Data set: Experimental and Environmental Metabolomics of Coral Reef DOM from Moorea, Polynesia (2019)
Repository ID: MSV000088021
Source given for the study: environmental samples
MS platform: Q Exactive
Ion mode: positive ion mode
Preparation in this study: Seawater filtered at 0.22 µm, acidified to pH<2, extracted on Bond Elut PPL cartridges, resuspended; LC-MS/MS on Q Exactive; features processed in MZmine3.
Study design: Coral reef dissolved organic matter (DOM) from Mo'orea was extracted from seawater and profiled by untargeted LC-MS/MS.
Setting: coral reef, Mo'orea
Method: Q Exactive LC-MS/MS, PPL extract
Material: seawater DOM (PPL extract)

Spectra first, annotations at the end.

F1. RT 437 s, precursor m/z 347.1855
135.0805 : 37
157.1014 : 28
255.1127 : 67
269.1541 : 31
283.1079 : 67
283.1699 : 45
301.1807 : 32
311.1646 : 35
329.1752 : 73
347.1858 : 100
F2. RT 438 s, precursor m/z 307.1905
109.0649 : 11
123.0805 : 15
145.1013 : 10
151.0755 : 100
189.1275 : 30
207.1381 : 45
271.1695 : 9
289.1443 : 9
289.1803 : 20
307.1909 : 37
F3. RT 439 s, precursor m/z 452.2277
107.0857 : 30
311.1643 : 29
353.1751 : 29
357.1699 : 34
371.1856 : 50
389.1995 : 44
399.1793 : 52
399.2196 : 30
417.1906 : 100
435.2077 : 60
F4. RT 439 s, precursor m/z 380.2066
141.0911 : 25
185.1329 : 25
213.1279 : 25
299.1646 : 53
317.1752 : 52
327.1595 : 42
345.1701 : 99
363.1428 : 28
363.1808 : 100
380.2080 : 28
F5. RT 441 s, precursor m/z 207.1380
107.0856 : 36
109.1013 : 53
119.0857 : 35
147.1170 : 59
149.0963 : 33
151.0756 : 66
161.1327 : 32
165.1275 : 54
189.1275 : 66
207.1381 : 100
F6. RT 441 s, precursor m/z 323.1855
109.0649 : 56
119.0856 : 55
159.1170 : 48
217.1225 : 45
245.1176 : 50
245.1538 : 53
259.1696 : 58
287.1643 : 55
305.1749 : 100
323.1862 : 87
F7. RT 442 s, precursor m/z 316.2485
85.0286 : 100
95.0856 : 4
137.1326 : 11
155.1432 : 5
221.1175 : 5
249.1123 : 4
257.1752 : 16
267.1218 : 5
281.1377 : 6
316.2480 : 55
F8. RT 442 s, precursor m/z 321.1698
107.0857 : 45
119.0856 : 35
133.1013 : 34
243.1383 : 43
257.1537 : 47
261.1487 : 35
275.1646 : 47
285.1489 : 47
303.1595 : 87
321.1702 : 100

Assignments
F1 (347.1855): Composition C20H27O5+; not identified further.
F2 (307.1905): Composition C18H27O4+; not identified further.
F3 (452.2277): Ion C23H34NO8+, likely [M+NH4]+ of C23H30O8; structure open.
F4 (380.2066): Ion C20H30NO6+, likely [M+NH4]+ of C20H26O6; structure open.
F5 (207.1380): Composition C13H19O2+; not identified further.
F6 (323.1855): Ion C18H27O5+, likely [M+H]+ of C18H26O5; structure open.
Structure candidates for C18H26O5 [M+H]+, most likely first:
  C=CCCC1C(=O)OC2OC3(C)CCC4C(C)CCC1C24OO3: 19%
  C=CCC1(C)C(=O)OC2OC3(C)CCC4C(C)CCC1C24OO3: 5%
  CC1=C2CC3(C)C(C)CCC4OC(=O)CC1OC2(CO)CC43O: 3%
  something else: 73%
F7 (316.2485): Fragments: 257.1752 C14H25O4+, 155.1432 C10H19O+, 137.1326 C10H17+, 95.0856 C7H11+, 85.0286 C4H5O2+. Lipid: CAR 10:0 (C17H33NO4, [M+H]+). Branching and the place of the chain on the backbone are not determined.
F8 (321.1698): Composition C18H25O5+; not identified further.
